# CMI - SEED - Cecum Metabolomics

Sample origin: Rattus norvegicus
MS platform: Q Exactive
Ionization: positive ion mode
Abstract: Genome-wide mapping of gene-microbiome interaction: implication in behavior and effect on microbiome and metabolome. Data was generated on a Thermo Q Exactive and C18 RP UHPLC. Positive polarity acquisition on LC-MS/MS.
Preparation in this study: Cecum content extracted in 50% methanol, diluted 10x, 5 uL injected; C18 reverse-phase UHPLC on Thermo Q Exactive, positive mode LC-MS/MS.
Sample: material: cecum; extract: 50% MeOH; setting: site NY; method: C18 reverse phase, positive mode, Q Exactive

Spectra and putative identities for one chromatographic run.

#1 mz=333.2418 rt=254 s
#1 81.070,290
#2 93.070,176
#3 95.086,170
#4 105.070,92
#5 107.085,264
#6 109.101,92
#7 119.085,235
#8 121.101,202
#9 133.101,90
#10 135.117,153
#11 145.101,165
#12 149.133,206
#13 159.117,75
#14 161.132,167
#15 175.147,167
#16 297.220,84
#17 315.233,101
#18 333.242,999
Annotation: C21H33O3+; most likely C21H32O3 as [M+H]+. No structure assigned. Class: Steroids and steroid derivatives. Confidence 0.91.
Peaks: 333.242 precursor; 297.220 C21H29O+; 175.147 C13H19+; 161.132 C12H17+; 159.117 C12H15+; 149.133 C11H17+; 145.101 C11H13+; 135.117 C10H15+; 133.101 C10H13+; 121.101 C9H13+; 119.085 C9H11+; 109.101 C8H13+; 107.085 C8H11+; 105.070 C8H9+; 95.086 C7H11+; 93.070 C7H9+; 81.070 C6H9+
Chance of each structure for C21H32O3 [M+H]+: CC12CCC3C(CCC4CC(O)CCC43C)C1CC=C2C(=O)CO (in silico), p=0.10; Alfaxalone, CC(=O)C1CCC2C3CCC4CC(O)CCC4(C)C3C(=O)CC12C, p=0.07; CC(=O)C1=CC(O)C2C3CCC4CC(O)CCC4(C)C3CCC12C, p=0.06; CC(=O)C1CC2C3CCC4CC(O)CCC4(C)C3CCC2(C)C1=O, p=0.04; CC(=O)C12OC1CC1C3CCC4CC(O)CCC4(C)C3CCC12C, p=0.03; not listed, p=0.70

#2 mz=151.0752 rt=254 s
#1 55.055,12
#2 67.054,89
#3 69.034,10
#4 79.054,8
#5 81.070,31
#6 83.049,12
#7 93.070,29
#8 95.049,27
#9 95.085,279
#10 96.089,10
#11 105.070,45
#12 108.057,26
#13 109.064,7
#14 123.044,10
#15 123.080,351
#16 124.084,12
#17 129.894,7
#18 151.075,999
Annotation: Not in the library, but it fragments like 4-Methylcatechol (Cc1ccc(O)c(O)c1) offset by +26.0157 = +C2H2. That gives C9H10O2 ([M+H]+). Reads as C2H2 more (two carbons and a double bond). Treat the relationship as a lead only.
Peaks: 151.075 precursor; 123.080 C8H11O+; 109.064 C7H9O+; 105.070 C8H9+; 95.085 C7H11+; 95.049 C6H7O+; 93.070 C7H9+; 83.049 C5H7O+; 81.070 C6H9+; 79.054 C6H7+; 69.034 C4H5O+; 67.054 C5H7+; 55.055 C4H7+

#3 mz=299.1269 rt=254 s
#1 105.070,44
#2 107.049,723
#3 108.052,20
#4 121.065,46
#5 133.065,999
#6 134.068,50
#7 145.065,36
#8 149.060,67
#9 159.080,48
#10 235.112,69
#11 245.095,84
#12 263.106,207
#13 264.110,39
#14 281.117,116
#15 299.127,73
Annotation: Enterolactone, C18H18O4, [M+H]+, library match (level 2). SMILES O=C1OCC(Cc2cccc(O)c2)C1Cc1cccc(O)c1.
Peaks: 299.127 precursor; 281.117 C18H17O3+; 263.106 C18H15O2+; 245.095 C18H13O+; 235.112 C17H15O+; 159.080 C11H11O+; 149.060 C9H9O2+; 145.065 C10H9O+; 133.065 C9H9O+; 121.065 C8H9O+; 107.049 C7H7O+; 105.070 C8H9+

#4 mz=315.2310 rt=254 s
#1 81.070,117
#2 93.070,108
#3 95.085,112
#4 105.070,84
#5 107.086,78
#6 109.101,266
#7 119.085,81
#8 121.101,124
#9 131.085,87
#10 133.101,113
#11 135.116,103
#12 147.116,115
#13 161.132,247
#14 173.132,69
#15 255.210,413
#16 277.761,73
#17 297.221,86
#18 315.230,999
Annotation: The ion is C21H31O2+. Confidence 1.00.
Peaks: 315.230 precursor; 297.221 C21H29O+; 255.210 C19H27+; 173.132 C13H17+; 161.132 C12H17+; 147.116 C11H15+; 135.116 C10H15+; 133.101 C10H13+; 131.085 C10H11+; 121.101 C9H13+; 119.085 C9H11+; 109.101 C8H13+; 107.086 C8H11+; 105.070 C8H9+; 95.085 C7H11+; 93.070 C7H9+; 81.070 C6H9+

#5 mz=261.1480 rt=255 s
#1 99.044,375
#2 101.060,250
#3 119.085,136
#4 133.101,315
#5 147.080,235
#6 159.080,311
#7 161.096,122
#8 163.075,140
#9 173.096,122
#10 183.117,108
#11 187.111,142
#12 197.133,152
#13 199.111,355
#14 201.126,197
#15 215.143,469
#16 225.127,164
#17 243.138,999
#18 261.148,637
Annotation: C16H21O3+; most likely C16H20O3 as [M+H]+. No structure assigned. Confidence 0.81.
Peaks: 261.148 precursor; 243.138 C16H19O2+; 225.127 C16H17O+; 215.143 C15H19O+; 201.126 C14H17O+; 199.111 C14H15O+; 197.133 C15H17+; 187.111 C13H15O+; 183.117 C14H15+; 173.096 C12H13O+; 163.075 C10H11O2+; 161.096 C11H13O+; 159.080 C11H11O+; 147.080 C10H11O+; 133.101 C10H13+; 119.085 C9H11+; 101.060 C5H9O2+; 99.044 C5H7O2+
Chance of each structure: CC(O)C=CC1C=CC(=O)C1=CCCCCCC(=O)O as [M+H-H2O]+, p=0.07; CC=CCC1C=CC(=O)C1=CCC1CCCC(=O)O1 as [M+H]+, p=0.05; not listed, p=0.88

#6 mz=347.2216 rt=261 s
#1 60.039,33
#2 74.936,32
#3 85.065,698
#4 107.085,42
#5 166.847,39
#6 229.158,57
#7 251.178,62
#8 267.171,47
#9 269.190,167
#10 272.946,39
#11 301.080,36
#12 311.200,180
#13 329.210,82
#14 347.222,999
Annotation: C21H31O4+; most likely C21H30O4 as [M+H]+. No structure assigned. Confidence 0.95.
Peaks: 347.222 precursor; 329.210 C21H29O3+; 311.200 C21H27O2+; 269.190 C19H25O+; 251.178 C19H23+; 229.158 C16H21O+; 107.085 C8H11+; 85.065 C5H9O+
Chance of each structure for C21H30O4 [M+H]+: CC(=O)C1CCC2C3=CC(=O)C4CC(O)CCC4(C)C3C(O)CC12C, p=0.11; CC(=O)C1CCC2C3=CC(=O)C4CC(O)C(O)CC4(C)C3CCC12C, p=0.06; CC(=O)C1CCC2C3C(=O)C=C4CC(O)CCC4(C)C3C(O)CC12C, p=0.05; CC(=O)C1CCC2C3CC(O)C4=CC(=O)CC(O)C4(C)C3CCC12C, p=0.04; not listed, p=0.74

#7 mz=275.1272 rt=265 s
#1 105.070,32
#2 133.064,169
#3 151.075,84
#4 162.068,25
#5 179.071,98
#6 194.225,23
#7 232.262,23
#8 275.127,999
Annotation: The ion is C16H19O4+. Confidence 0.99.
Peaks: 275.127 precursor; 179.071 C10H11O3+; 162.068 C10H10O2+•; 151.075 C9H11O2+; 133.064 C9H9O+; 105.070 C8H9+

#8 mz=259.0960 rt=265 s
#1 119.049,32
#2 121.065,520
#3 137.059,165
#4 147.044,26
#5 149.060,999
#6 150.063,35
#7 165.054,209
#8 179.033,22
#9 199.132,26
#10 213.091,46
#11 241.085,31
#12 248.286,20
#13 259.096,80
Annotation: The ion is C15H15O4+. Confidence 1.00.
Peaks: 259.096 precursor; 213.091 C14H13O2+; 165.054 C9H9O3+; 149.060 C9H9O2+; 137.059 C8H9O2+; 121.065 C8H9O+

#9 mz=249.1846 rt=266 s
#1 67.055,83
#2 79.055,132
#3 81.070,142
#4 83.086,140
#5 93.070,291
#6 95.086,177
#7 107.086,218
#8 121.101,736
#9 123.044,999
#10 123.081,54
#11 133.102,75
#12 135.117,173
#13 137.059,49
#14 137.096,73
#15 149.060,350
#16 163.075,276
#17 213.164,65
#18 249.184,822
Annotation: The ion is C16H25O2+. Confidence 1.00.
Peaks: 249.184 precursor; 213.164 C16H21+; 163.075 C10H11O2+; 149.060 C9H9O2+; 137.096 C9H13O+; 137.059 C8H9O2+; 135.117 C10H15+; 133.102 C10H13+; 123.081 C8H11O+; 123.044 C7H7O2+; 121.101 C9H13+; 107.086 C8H11+; 95.086 C7H11+; 93.070 C7H9+; 83.086 C6H11+; 81.070 C6H9+; 79.055 C6H7+; 67.055 C5H7+

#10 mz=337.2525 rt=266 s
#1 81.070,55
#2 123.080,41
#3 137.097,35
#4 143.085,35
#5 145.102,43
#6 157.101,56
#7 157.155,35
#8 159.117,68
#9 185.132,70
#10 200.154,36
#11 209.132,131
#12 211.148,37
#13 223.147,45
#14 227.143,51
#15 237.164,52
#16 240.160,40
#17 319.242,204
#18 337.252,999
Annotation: Best ion formula, uncertain: C24H33O+. Confidence 0.87.
Peaks: 337.252 precursor; 319.242 C24H31+; 237.164 C18H21+; 227.143 C16H19O+; 223.147 C17H19+; 211.148 C16H19+; 209.132 C16H17+; 185.132 C14H17+; 159.117 C12H15+; 157.101 C12H13+; 145.102 C11H13+; 143.085 C11H11+; 137.097 C9H13O+; 123.080 C8H11O+; 81.070 C6H9+

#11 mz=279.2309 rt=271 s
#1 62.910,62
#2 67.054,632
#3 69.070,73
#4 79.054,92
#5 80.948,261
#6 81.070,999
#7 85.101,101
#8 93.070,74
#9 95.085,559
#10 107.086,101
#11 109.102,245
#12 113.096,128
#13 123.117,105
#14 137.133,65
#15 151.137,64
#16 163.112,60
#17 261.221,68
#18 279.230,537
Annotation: The ion is C18H31O2+. Confidence 1.00.
Peaks: 279.230 precursor; 261.221 C18H29O+; 163.112 C11H15O+; 137.133 C10H17+; 123.117 C9H15+; 113.096 C7H13O+; 109.102 C8H13+; 107.086 C8H11+; 95.085 C7H11+; 93.070 C7H9+; 85.101 C6H13+; 81.070 C6H9+; 79.054 C6H7+; 69.070 C5H9+; 67.054 C5H7+

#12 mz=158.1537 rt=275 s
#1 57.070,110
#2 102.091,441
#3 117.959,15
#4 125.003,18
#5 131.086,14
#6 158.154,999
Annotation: C9H20NO+; most likely C9H19NO as [M+H]+. No structure assigned. Confidence 0.98.
Peaks: 158.154 precursor; 102.091 C5H12NO+; 57.070 C4H9+

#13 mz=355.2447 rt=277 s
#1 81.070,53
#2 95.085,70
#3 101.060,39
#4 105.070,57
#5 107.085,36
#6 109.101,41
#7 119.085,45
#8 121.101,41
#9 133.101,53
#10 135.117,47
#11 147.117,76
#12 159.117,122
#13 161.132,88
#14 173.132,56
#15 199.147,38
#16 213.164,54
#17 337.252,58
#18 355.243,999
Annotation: Formula only (level 4): C18H36O5, [M+Na]+.
Peaks: 355.243 precursor; 213.164 C16H21+; 199.147 C15H19+; 173.132 C13H17+; 161.132 C12H17+; 159.117 C12H15+; 147.117 C11H15+; 135.117 C10H15+; 133.101 C10H13+; 121.101 C9H13+; 119.085 C9H11+; 109.101 C8H13+; 107.085 C8H11+; 105.070 C8H9+; 101.060 C5H9O2+; 95.085 C7H11+; 81.070 C6H9+

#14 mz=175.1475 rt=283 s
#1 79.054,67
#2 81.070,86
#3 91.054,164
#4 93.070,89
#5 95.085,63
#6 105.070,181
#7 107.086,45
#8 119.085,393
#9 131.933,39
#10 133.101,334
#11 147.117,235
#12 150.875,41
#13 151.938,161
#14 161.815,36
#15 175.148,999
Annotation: The ion is C13H19+. Confidence 1.00.
Peaks: 175.148 precursor; 147.117 C11H15+; 133.101 C10H13+; 119.085 C9H11+; 107.086 C8H11+; 105.070 C8H9+; 95.085 C7H11+; 93.070 C7H9+; 91.054 C7H7+; 81.070 C6H9+; 79.054 C6H7+

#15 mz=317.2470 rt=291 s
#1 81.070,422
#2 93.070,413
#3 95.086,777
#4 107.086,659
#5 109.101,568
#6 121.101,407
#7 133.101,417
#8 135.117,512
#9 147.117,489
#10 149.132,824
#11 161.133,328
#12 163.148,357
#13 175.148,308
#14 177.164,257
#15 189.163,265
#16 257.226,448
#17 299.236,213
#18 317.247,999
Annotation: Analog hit: Lithocholic acid | CC(CCC(=O)O)C1CCC2C3CCC4CC(O)CCC4(C)C3CCC12C | [M+H-H2O]+ | delta -42.0470 | -C3H6. Ion formula C21H33O2+. The formula is firmer than the structure.
Peaks: 317.247 precursor; 189.163 C14H21+; 177.164 C13H21+; 175.148 C13H19+; 163.148 C12H19+; 161.133 C12H17+; 149.132 C11H17+; 147.117 C11H15+; 135.117 C10H15+; 133.101 C10H13+; 121.101 C9H13+; 109.101 C8H13+; 107.086 C8H11+; 95.086 C7H11+; 93.070 C7H9+; 81.070 C6H9+

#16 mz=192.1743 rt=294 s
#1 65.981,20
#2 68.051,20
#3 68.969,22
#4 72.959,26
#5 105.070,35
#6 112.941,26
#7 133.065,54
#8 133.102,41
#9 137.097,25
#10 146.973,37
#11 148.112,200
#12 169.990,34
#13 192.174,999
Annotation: The ion is C13H22N+. This ion alone may not settle the call. Confidence 0.90.
Peaks: 192.174 precursor; 148.112 C10H14N+; 133.102 C10H13+; 105.070 C8H9+

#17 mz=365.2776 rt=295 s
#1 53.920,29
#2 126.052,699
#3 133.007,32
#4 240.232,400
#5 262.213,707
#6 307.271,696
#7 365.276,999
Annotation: Lauramidopropyl betaine, CCCCCCCCCCCC(=O)NCCC[N+](C)(C)CC(=O)[O-] or a close isomer (C19H38N2O3, [M+Na]+). Confidence 0.94.
Peaks: 365.276 precursor; 307.271 C17H36N2NaO+; 262.213 C15H29NNaO+; 240.232 C15H30NO+; 126.052 C4H9NNaO2+
Chance of each structure for C19H38N2O3 [M+Na]+: Lauramidopropyl betaine, CCCCCCCCCCCC(=O)NCCC[N+](C)(C)CC(=O)[O-], p=0.94; not listed, p=0.06

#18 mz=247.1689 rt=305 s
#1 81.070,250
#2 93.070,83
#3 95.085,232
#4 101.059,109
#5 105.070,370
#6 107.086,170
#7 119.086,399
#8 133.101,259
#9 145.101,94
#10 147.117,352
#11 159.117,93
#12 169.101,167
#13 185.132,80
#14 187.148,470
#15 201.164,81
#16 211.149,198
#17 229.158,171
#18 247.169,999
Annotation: The ion is C16H23O2+. Confidence 1.00.
Peaks: 247.169 precursor; 229.158 C16H21O+; 211.149 C16H19+; 201.164 C15H21+; 187.148 C14H19+; 185.132 C14H17+; 169.101 C13H13+; 159.117 C12H15+; 147.117 C11H15+; 145.101 C11H13+; 133.101 C10H13+; 119.086 C9H11+; 107.086 C8H11+; 105.070 C8H9+; 101.059 C5H9O2+; 95.085 C7H11+; 93.070 C7H9+; 81.070 C6H9+

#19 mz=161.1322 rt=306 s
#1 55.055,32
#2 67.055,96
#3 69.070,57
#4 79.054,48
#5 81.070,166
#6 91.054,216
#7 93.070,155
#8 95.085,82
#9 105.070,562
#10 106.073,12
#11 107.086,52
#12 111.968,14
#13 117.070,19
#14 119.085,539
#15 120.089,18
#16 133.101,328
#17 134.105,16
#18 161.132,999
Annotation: The ion is C12H17+. Confidence 0.99.
Peaks: 161.132 precursor; 133.101 C10H13+; 119.085 C9H11+; 107.086 C8H11+; 105.070 C8H9+; 95.085 C7H11+; 93.070 C7H9+; 91.054 C7H7+; 81.070 C6H9+; 79.054 C6H7+; 69.070 C5H9+; 67.055 C5H7+; 55.055 C4H7+

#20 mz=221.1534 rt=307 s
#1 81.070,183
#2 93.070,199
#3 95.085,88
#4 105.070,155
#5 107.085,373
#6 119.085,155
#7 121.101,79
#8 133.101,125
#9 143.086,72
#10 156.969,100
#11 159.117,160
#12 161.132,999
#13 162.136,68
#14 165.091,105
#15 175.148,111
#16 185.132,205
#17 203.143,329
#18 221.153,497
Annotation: The ion is C14H21O2+. Confidence 1.00.
Peaks: 221.153 precursor; 203.143 C14H19O+; 185.132 C14H17+; 175.148 C13H19+; 165.091 C10H13O2+; 161.132 C12H17+; 159.117 C12H15+; 143.086 C11H11+; 133.101 C10H13+; 121.101 C9H13+; 119.085 C9H11+; 107.085 C8H11+; 105.070 C8H9+; 95.085 C7H11+; 93.070 C7H9+; 81.070 C6H9+

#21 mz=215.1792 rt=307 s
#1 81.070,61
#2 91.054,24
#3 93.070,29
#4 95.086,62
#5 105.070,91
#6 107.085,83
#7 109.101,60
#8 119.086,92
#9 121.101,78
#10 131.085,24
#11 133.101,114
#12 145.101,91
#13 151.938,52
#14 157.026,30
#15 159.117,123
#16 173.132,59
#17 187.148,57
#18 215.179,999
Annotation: The ion is C16H23+. Confidence 1.00.
Peaks: 215.179 precursor; 187.148 C14H19+; 173.132 C13H17+; 159.117 C12H15+; 145.101 C11H13+; 133.101 C10H13+; 131.085 C10H11+; 121.101 C9H13+; 119.086 C9H11+; 109.101 C8H13+; 107.085 C8H11+; 105.070 C8H9+; 95.086 C7H11+; 93.070 C7H9+; 91.054 C7H7+; 81.070 C6H9+

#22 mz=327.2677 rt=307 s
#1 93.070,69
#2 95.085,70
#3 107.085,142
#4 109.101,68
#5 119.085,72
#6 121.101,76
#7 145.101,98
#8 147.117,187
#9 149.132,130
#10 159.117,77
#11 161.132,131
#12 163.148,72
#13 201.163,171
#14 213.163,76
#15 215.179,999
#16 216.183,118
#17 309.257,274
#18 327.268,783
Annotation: The ion is C23H35O+. Confidence 1.00.
Peaks: 327.268 precursor; 309.257 C23H33+; 215.179 C16H23+; 213.163 C16H21+; 201.163 C15H21+; 163.148 C12H19+; 161.132 C12H17+; 159.117 C12H15+; 149.132 C11H17+; 147.117 C11H15+; 145.101 C11H13+; 121.101 C9H13+; 119.085 C9H11+; 109.101 C8H13+; 107.085 C8H11+; 95.085 C7H11+; 93.070 C7H9+

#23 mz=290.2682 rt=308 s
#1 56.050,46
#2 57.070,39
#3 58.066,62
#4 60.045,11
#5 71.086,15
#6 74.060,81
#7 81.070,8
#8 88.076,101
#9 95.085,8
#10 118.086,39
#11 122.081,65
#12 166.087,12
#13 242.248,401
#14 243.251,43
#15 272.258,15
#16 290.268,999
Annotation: C16H36NO3+; most likely C16H35NO3 as [M+H]+. No structure assigned. Confidence 0.90.
Peaks: 290.268 precursor; 242.248 C15H32NO+; 122.081 C4H12NO3+; 118.086 C5H12NO2+; 88.076 C4H10NO+; 74.060 C3H8NO+; 58.066 C3H8N+; 57.070 C4H9+; 56.050 C3H6N+
Chance of each structure for C16H35NO3 [M+H]+: N,N-bis(2-hydroxyethyl)dodecan-1-amine oxide, CCCCCCCCCCCC[N+]([O-])(CCO)CCO, p=0.49; not listed, p=0.51

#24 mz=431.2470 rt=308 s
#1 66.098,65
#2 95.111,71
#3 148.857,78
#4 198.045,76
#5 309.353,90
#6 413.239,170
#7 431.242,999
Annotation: Unknown.

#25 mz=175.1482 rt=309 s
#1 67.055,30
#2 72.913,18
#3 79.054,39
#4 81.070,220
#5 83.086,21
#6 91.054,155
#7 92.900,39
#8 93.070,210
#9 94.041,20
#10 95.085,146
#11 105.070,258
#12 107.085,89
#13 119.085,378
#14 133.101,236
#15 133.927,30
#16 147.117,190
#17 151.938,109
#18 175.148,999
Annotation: The ion is C13H19+. Confidence 1.00.
Peaks: 175.148 precursor; 147.117 C11H15+; 133.101 C10H13+; 119.085 C9H11+; 107.085 C8H11+; 105.070 C8H9+; 95.085 C7H11+; 93.070 C7H9+; 91.054 C7H7+; 83.086 C6H11+; 81.070 C6H9+; 79.054 C6H7+; 67.055 C5H7+
Chance of each structure for C13H20O [M+H-H2O]+: 2,5,5-trimethyl-1,3,6,7-tetrahydronaphthalen-2-ol, CC1(O)CC=C2C(=CCCC2(C)C)C1, p=0.12; CC1=CC2=CC(O)CC(C)(C)C2CC1 (in silico), p=0.03; not listed, p=0.85

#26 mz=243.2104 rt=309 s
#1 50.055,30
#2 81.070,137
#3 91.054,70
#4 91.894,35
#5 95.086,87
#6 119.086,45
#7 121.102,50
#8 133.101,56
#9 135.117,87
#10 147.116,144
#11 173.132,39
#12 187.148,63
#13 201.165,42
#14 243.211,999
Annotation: The ion is C18H27+. Confidence 0.93.
Peaks: 243.211 precursor; 187.148 C14H19+; 173.132 C13H17+; 147.116 C11H15+; 135.117 C10H15+; 133.101 C10H13+; 121.102 C9H13+; 119.086 C9H11+; 95.086 C7H11+; 91.054 C7H7+; 81.070 C6H9+
Chance of each structure: CC12CCC3C4CCCC=C4CCC3C1CCC2O as [M+H-H2O]+, p=0.12; CC12CCC3C4CCC(O)CC4CCC3C1CCC2O as [M+H-2H2O]+, p=0.11; CC12CCC=C1C1CCC3=CCCCC3C1CC2 as [M+H]+, p=0.03; not listed, p=0.74

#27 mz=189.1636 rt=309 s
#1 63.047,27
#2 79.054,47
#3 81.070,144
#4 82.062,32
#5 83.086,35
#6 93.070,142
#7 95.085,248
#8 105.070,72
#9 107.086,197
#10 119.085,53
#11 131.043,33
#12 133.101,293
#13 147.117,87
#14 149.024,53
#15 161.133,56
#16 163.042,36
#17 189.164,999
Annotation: The ion is C14H21+. Confidence 1.00.
Peaks: 189.164 precursor; 161.133 C12H17+; 147.117 C11H15+; 133.101 C10H13+; 119.085 C9H11+; 107.086 C8H11+; 105.070 C8H9+; 95.085 C7H11+; 93.070 C7H9+; 83.086 C6H11+; 81.070 C6H9+; 79.054 C6H7+

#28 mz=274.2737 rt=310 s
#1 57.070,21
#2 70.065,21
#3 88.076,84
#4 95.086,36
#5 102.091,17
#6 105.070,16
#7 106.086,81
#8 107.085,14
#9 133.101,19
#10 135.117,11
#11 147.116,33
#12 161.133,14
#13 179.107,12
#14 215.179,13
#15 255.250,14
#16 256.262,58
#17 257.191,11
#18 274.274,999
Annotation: The ion is C16H36NO2+. Confidence 1.00.
Peaks: 274.274 precursor; 256.262 C16H34NO+; 135.117 C10H15+; 107.085 C8H11+; 95.086 C7H11+; 57.070 C4H9+

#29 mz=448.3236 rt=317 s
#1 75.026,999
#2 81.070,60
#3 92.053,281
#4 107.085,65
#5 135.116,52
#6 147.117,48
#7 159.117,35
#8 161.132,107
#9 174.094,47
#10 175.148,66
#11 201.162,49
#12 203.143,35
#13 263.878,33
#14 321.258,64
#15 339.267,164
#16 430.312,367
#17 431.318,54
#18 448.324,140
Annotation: Best ion formula, uncertain: C27H46NO2S+. Confidence 0.84.
Peaks: 448.324 precursor; 430.312 C27H44NOS+; 321.258 C24H33+; 175.148 C13H19+; 174.094 C8H16NOS+; 161.132 C12H17+; 147.117 C11H15+; 135.116 C10H15+; 107.085 C8H11+; 92.053 C3H10NS+; 81.070 C6H9+; 75.026 C3H7S+
